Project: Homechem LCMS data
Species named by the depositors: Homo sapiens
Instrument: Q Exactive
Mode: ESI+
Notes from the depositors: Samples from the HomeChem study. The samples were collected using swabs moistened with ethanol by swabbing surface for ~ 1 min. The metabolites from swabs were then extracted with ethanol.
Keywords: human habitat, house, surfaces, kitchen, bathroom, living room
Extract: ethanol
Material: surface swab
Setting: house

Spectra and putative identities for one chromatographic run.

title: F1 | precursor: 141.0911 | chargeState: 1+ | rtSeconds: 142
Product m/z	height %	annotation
141.0911	19	C8H13O2+ (precursor)
123.0805	50	C8H11O+
105.0700	17	C8H9+
97.0649	9	C6H9O+
95.0856	100	C7H11+
95.0493	9	C6H7O+
81.0701	70	C6H9+
79.0545	28	C6H7+
-> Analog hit: Terrein | CC=CC1=CC(=O)C(O)C1O | [M+H]+ | delta -13.9793 | +H2 -O. Ion C8H13O2+, neutral C8H12O2. Reads as a carbonyl reduced to CH2.

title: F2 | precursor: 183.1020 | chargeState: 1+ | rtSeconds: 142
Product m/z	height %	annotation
183.1021	65	C10H15O3+ (precursor)
165.0913	36	C10H13O2+
155.1068	23	C9H15O2+
137.0960	22	C9H13O+
137.0598	83	C8H9O2+
133.0650	22	C9H9O+
123.0805	44	C8H11O+
105.0700	26	C8H9+
99.0442	100	C5H7O2+
95.0492	26	C6H7O+
-> Ion formula C10H15O3+; adduct and structure open.

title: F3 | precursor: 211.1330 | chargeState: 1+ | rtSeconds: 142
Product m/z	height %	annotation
211.1331	18	C12H19O3+ (precursor)
193.1219	26	C12H17O2+
169.1224	17	C10H17O2+
151.1118	25	C10H15O+
135.0806	19	C9H11O+
133.1014	21	C10H13+
109.0649	28	C7H9O+
99.0442	100	C5H7O2+
95.0492	25	C6H7O+
93.0700	18	C7H9+
-> Ion formula C12H19O3+; adduct and structure open.

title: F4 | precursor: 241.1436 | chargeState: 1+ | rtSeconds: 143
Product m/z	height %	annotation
241.1421	49	C13H21O4+ (precursor)
223.1331	100	C13H19O3+
205.1224	37	C13H17O2+
181.1224	45	C11H17O2+
123.0805	25	C8H11O+
111.0806	77	C7H11O+
109.0649	23	C7H9O+
99.0442	81	C5H7O2+
97.0650	44	C6H9O+
95.0493	28	C6H7O+
-> Ion formula C13H21O4+; adduct and structure open.

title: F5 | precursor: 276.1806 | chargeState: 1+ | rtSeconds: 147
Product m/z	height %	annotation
276.1807	70	C13H26NO5+ (precursor)
172.1333	6	C9H18NO2+
154.1227	17	C9H16NO+
109.1013	7	C8H13+
104.0707	100	C4H10NO2+
-> Tentative composition C13H26NO5+.

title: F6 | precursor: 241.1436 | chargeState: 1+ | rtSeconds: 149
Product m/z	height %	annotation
241.1428	32	C13H21O4+ (precursor)
223.1330	77	C13H19O3+
205.1223	34	C13H17O2+
181.1225	46	C11H17O2+
163.1119	21	C11H15O+
127.0755	18	C7H11O2+
111.0806	26	C7H11O+
109.0650	16	C7H9O+
99.0442	100	C5H7O2+
97.0649	52	C6H9O+
-> Ion formula C13H21O4+; adduct and structure open.

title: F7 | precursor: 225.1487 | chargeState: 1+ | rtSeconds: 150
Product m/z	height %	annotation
225.1488	45	C13H21O3+ (precursor)
207.1378	64	C13H19O2+
167.1068	38	C10H15O2+
149.0963	44	C10H13O+
139.0754	100	C8H11O2+
123.0805	57	C8H11O+
119.0856	38	C9H11+
111.0805	45	C7H11O+
99.0441	51	C5H7O2+
95.0492	65	C6H7O+
-> C13H21O3+; most likely C13H20O3 as [M+H]+. No structure assigned.

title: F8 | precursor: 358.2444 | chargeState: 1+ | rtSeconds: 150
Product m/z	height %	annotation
341.2176	16	C15H33O8+
283.1754	29	C12H27O7+
239.1493	4	C10H23O6+
177.1122	14	C8H17O4+
133.0860	50	C6H13O3+
89.0599	100	C4H9O2+
87.0443	5	C4H7O2+
-> C15H36NO8+; most likely C15H32O8 as [M+NH4]+. No structure assigned.
Ranked candidates for C15H32O8 [M+NH4]+: COCCOCCOCCOCCOCCOCCOCCO (0.30) | OCCCOCCOCCOCCOCCOCCOCCO (0.19) | CC(O)COCCOCCOCCOCCOCCOCCO (0.17) | CC(CO)OCCOCCOCCOCCOCCOCCO (in silico) (0.03) | other (0.31)

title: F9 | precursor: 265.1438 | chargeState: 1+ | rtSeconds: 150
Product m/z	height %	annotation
265.1436	100	C15H21O4+ (precursor)
193.0861	54	C11H13O3+
187.1118	18	C13H15O+
175.0755	41	C11H11O2+
159.1169	21	C12H15+
159.0807	21	C11H11O+
147.0805	30	C10H11O+
145.1013	17	C11H13+
111.0441	39	C6H7O2+
105.0700	16	C8H9+
-> Ion formula C15H21O4+; adduct and structure open.

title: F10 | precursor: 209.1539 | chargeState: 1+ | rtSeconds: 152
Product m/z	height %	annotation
209.1539	39	C13H21O2+ (precursor)
191.1431	24	C13H19O+
151.1120	100	C10H15O+
149.0963	32	C10H13O+
133.1013	40	C10H13+
131.0858	26	C10H11+
119.0857	24	C9H11+
109.0649	26	C7H9O+
107.0856	25	C8H11+
99.0442	25	C5H7O2+
-> Ion formula C13H21O2+; adduct and structure open.

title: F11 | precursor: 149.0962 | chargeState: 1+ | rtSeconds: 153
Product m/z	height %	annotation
149.0962	44	C10H13O+ (precursor)
131.0856	14	C10H11+
121.1012	9	C9H13+
121.0649	100	C8H9O+
107.0856	18	C8H11+
107.0492	87	C7H7O+
105.0336	8	C7H5O+
95.0492	9	C6H7O+
93.0700	52	C7H9+
91.0543	22	C7H7+
-> Ion formula C10H13O+; adduct and structure open.

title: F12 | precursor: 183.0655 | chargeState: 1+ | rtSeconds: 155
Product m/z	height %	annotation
183.0654	8	C9H11O4+ (precursor)
155.0704	33	C8H11O3+
140.0469	31	C7H8O3+•
123.0441	100	C7H7O2+
95.0492	81	C6H7O+
-> Putatively Syringaldehyde (C9H10O4, [M+H]+): COc1cc(C=O)cc(OC)c1O No standard was run, so an isomer is possible. Belongs to Phenols.

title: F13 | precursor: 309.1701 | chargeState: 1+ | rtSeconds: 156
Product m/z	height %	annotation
309.1693	100	C17H25O5+ (precursor)
187.1119	46	C13H15O+
175.0755	98	C11H11O2+
159.1170	40	C12H15+
159.0807	25	C11H11O+
155.0705	22	C8H11O3+
147.0805	58	C10H11O+
145.1013	22	C11H13+
119.0857	20	C9H11+
111.0442	32	C6H7O2+
-> C17H25O5+; most likely C17H24O5 as [M+H]+. No structure assigned.

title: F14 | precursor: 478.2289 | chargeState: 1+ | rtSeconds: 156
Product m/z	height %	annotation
191.1066	15	C12H15O2+
173.0601	15	C11H9O2+
149.0963	37	C10H13O+
149.0600	38	C9H9O2+
133.0497	67	C5H9O4+
115.0392	89	C5H7O3+
107.0492	100	C7H7O+
97.0285	69	C5H5O2+
87.0442	38	C4H7O2+
85.0287	44	C4H5O2+
-> Level 2: C21H32O11 | [M+NH4]+ | CC(CCc1ccc(O)cc1)OC1OC(COC2OCC(O)(CO)C2O)C(O)C(O)C1O Regioisomers cannot be ruled out by MS2.

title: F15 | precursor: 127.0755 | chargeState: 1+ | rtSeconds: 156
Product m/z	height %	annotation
127.0754	13	C7H11O2+ (precursor)
109.1013	16
109.0649	8	C7H9O+
99.0805	6	C6H11O+
83.0494	100	C5H7O+
81.0701	16	C6H9+
-> Ion formula C7H11O2+; adduct and structure open.

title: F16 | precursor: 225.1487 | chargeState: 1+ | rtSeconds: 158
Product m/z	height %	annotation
225.1485	52	C13H21O3+ (precursor)
207.1379	88	C13H19O2+
139.0754	100	C8H11O2+
137.0962	41	C9H13O+
125.0961	50	C8H13O+
123.0806	47	C8H11O+
109.0649	44	C7H9O+
107.0857	41	C8H11+
99.0442	49	C5H7O2+
95.0493	57	C6H7O+
-> C13H21O3+; most likely C13H20O3 as [M+H]+. No structure assigned.

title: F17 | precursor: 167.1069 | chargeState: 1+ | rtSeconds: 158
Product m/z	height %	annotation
167.1068	78	C10H15O2+ (precursor)
149.0962	100	C10H13O+
131.0856	8	C10H11+
125.0962	7	C8H13O+
121.1012	32	C9H13+
109.0649	49	C7H9O+
107.0856	90	C8H11+
93.0700	13	C7H9+
81.0701	15	C6H9+
79.0545	11	C6H7+
-> Ion formula C10H15O2+; adduct and structure open.

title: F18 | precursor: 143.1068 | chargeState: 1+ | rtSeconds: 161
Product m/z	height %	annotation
143.1068	100	C8H15O2+ (precursor)
125.0962	33	C8H13O+
107.0856	30	C8H11+
99.0806	11	C6H11O+
97.1013	45	C7H13+
85.0650	22	C5H9O+
83.0857	24	C6H11+
83.0494	10	C5H7O+
81.0701	10	C6H9+
79.0545	7	C6H7+
-> Ion formula C8H15O2+; adduct and structure open.

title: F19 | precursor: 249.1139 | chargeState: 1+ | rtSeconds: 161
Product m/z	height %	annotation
249.1129	100	C14H17O4+ (precursor)
191.1069	26	C12H15O2+
189.1275	24
187.0754	29	C12H11O2+
173.0963	18	C12H13O+
171.1170	22	C13H15+
161.0962	18	C11H13O+
159.0807	45	C11H11O+
145.1013	27	C11H13+
131.0857	45	C10H11+
-> Ion formula C14H17O4+; adduct and structure open.

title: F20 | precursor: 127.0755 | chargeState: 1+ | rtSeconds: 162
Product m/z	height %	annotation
127.0754	18	C7H11O2+ (precursor)
109.1013	15
109.0649	13	C7H9O+
109.0286	4
99.0805	8	C6H11O+
99.0442	5	C5H7O2+
85.0650	7	C5H9O+
83.0494	100	C5H7O+
81.0701	27	C6H9+
79.0546	6	C6H7+
-> Ion formula C7H11O2+; adduct and structure open.

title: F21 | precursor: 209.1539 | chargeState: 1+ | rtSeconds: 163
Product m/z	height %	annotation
209.1538	72	C13H21O2+ (precursor)
151.1120	98	C10H15O+
149.0964	50	C10H13O+
149.0600	38
133.1014	46	C10H13+
123.0806	100	C8H11O+
109.0650	37	C7H9O+
107.0857	40	C8H11+
99.0442	54	C5H7O2+
93.0701	45	C7H9+
-> Ion formula C13H21O2+; adduct and structure open.

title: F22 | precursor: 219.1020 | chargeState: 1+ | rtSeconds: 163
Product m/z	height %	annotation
219.1019	84	C13H15O3+ (precursor)
201.0911	40	C13H13O2+
189.0912	100	C12H13O2+
186.0677	14	C12H10O2+•
174.0677	52	C11H10O2+•
159.0807	33	C11H11O+
157.0650	18	C11H9O+
141.0700	21	C11H9+
131.0857	32	C10H11+
129.0700	18	C10H9+
-> Ion formula C13H15O3+; adduct and structure open.

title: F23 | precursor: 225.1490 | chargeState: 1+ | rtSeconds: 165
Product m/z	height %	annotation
207.1381	100	C13H19O2+
167.1070	23	C10H15O2+
149.0964	78	C10H13O+
137.0962	20	C9H13O+
125.0963	37	C8H13O+
123.0806	29	C8H11O+
109.0650	20	C7H9O+
107.0856	25	C8H11+
99.0442	83	C5H7O2+
95.0493	24	C6H7O+
-> C13H21O3+; most likely C13H20O3 as [M+H]+. No structure assigned.

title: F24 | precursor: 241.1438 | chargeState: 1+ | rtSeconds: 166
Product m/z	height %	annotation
241.1418	5	C13H21O4+ (precursor)
223.1323	5	C13H19O3+
143.1068	5	C8H15O2+
125.0963	29	C8H13O+
109.0649	6	C7H9O+
107.0857	33	C8H11+
99.0442	100	C5H7O2+
95.0493	5	C6H7O+
83.0495	5	C5H7O+
-> C13H21O4+; most likely C13H20O4 as [M+H]+. No structure assigned.

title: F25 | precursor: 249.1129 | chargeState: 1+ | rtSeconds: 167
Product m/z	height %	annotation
249.1121	100	C14H17O4+ (precursor)
231.1380	17
204.0782	14	C12H12O3+•
191.1068	20	C12H15O2+
189.1275	20
189.0913	14	C12H13O2+
187.0754	21	C12H11O2+
161.0963	17	C11H13O+
159.0807	30	C11H11O+
131.0857	24	C10H11+
-> Ion formula C14H17O4+; adduct and structure open.

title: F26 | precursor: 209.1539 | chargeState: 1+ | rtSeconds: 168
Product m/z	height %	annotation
209.1539	48	C13H21O2+ (precursor)
191.1433	24	C13H19O+
151.1120	100	C10H15O+
149.0965	22	C10H13O+
135.0806	21	C9H11O+
133.1013	39	C10H13+
123.0806	87	C8H11O+
109.0649	25	C7H9O+
107.0857	27	C8H11+
99.0442	34	C5H7O2+
-> Ion formula C13H21O2+; adduct and structure open.

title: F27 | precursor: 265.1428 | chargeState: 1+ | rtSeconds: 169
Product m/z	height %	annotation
265.1428	100	C15H21O4+ (precursor)
247.1329	18	C15H19O3+
207.1016	10	C12H15O3+
205.1226	29	C13H17O2+
187.1119	13	C13H15O+
159.1170	10	C12H15+
123.0805	13	C8H11O+
109.0649	10	C7H9O+
99.0442	22	C5H7O2+
93.0700	9	C7H9+
-> Ion formula C15H21O4+; adduct and structure open.

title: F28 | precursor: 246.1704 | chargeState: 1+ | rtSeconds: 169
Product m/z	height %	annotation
211.1329	100	C12H19O3+
193.1226	63	C12H17O2+
187.1328	29	C10H19O3+
183.1381	13	C11H19O2+
175.1116	12	C12H15O+
165.1275	26	C11H17O+
125.0599	38	C7H9O2+
119.0605	12
95.0857	31	C7H11+
87.0442	75	C4H7O2+
-> Ion formula C12H24NO4+; adduct and structure open.

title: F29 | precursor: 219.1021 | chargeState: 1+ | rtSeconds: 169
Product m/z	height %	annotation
219.1017	100	C13H15O3+ (precursor)
201.0912	37	C13H13O2+
189.0911	91	C12H13O2+
174.0677	45	C11H10O2+•
161.0961	16	C11H13O+
159.0806	30	C11H11O+
157.0650	16	C11H9O+
141.0700	16	C11H9+
131.0856	32	C10H11+
129.0699	15	C10H9+
-> Ion formula C13H15O3+; adduct and structure open.

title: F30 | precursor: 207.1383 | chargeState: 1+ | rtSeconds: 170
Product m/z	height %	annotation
207.1381	100	C13H19O2+ (precursor)
189.1274	25	C13H17O+
189.0911	25
161.0963	40	C11H13O+
149.0963	90	C10H13O+
147.1169	28	C11H15+
147.0806	37	C10H11O+
119.0857	27	C9H11+
107.0856	18	C8H11+
105.0700	19	C8H9+
-> Ion formula C13H19O2+; adduct and structure open.

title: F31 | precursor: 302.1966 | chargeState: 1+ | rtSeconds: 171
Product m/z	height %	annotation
302.1966	48	C15H28NO5+ (precursor)
249.1491	12	C15H21O3+
231.1388	14	C15H19O2+
167.1067	14	C10H15O2+
143.1068	100	C8H15O2+
127.0754	77	C7H11O2+
125.0962	32	C8H13O+
107.0857	21	C8H11+
99.0441	28	C5H7O2+
83.0493	22	C5H7O+
-> Ion formula C15H28NO5+; adduct and structure open.

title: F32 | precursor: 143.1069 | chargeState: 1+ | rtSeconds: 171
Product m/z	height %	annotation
143.1068	35	C8H15O2+ (precursor)
128.0621	6
125.0962	74	C8H13O+
107.0856	100	C8H11+
97.1013	42	C7H13+
85.0650	85	C5H9O+
83.0857	22	C6H11+
83.0494	18	C5H7O+
81.0702	9	C6H9+
79.0545	7	C6H7+
-> Ion formula C8H15O2+; adduct and structure open.

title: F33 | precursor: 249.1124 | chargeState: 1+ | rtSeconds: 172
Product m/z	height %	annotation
249.1125	100	C14H17O4+ (precursor)
231.1019	10	C14H15O3+
204.0784	16	C12H12O3+•
189.0912	13	C12H13O2+
187.0755	24	C12H11O2+
161.0962	10	C11H13O+
159.0806	33	C11H11O+
157.0651	8	C11H9O+
131.0856	17	C10H11+
129.0699	12	C10H9+
-> Ion formula C14H17O4+; adduct and structure open.

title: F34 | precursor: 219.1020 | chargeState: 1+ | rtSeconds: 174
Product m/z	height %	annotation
219.1018	100	C13H15O3+ (precursor)
201.0911	42	C13H13O2+
189.0911	94	C12H13O2+
187.0754	28	C12H11O2+
174.0677	52	C11H10O2+•
159.0806	57	C11H11O+
157.0650	21	C11H9O+
141.0699	25	C11H9+
131.0856	43	C10H11+
129.0699	25	C10H9+
-> Ion formula C13H15O3+; adduct and structure open.

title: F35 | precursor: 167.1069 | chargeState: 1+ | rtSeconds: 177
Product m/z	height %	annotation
167.1068	93	C10H15O2+ (precursor)
149.1326	32
149.0962	52	C10H13O+
131.0856	25	C10H11+
125.0962	56	C8H13O+
121.1012	46	C9H13+
109.0649	100	C7H9O+
107.0856	91	C8H11+
93.0700	26	C7H9+
81.0701	40	C6H9+
-> Ion formula C10H15O2+; adduct and structure open.

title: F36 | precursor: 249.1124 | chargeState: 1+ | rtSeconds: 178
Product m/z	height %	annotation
249.1124	100	C14H17O4+ (precursor)
231.1021	11	C14H15O3+
204.0784	17	C12H12O3+•
189.0911	13	C12H13O2+
187.0755	24	C12H11O2+
163.1120	15	C11H15O+
161.0962	13	C11H13O+
159.0807	35	C11H11O+
131.0856	22	C10H11+
129.0700	14	C10H9+
-> Ion formula C14H17O4+; adduct and structure open.

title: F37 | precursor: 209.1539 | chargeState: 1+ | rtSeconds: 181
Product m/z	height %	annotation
209.1538	26	C13H21O2+ (precursor)
151.1120	46	C10H15O+
149.1326	23	C11H17+
137.0962	74	C9H13O+
135.0805	26	C9H11O+
133.1013	100	C10H13+
123.0806	37	C8H11O+
121.1012	28	C9H13+
109.0649	21	C7H9O+
107.0856	31	C8H11+
-> Ion formula C13H21O2+; adduct and structure open.

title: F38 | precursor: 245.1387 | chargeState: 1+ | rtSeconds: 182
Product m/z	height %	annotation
245.1387	58	C12H21O5+ (precursor)
189.1124	60	C9H17O4+
171.1019	18	C9H15O3+
135.0806	9	C9H11O+
125.0963	98	C8H13O+
107.0857	25	C8H11+
97.1014	100	C7H13+
83.0858	27	C6H11+
81.0702	10	C6H9+
79.0545	12	C6H7+
-> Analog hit: Diethyl 2-methyl-3-oxosuccinate | CCOC(=O)C(=O)C(C)C(=O)OCC | [M+H]+ | delta +42.0470 | +C3H6. That gives C12H20O5 ([M+H]+). The scaffold is a hypothesis.
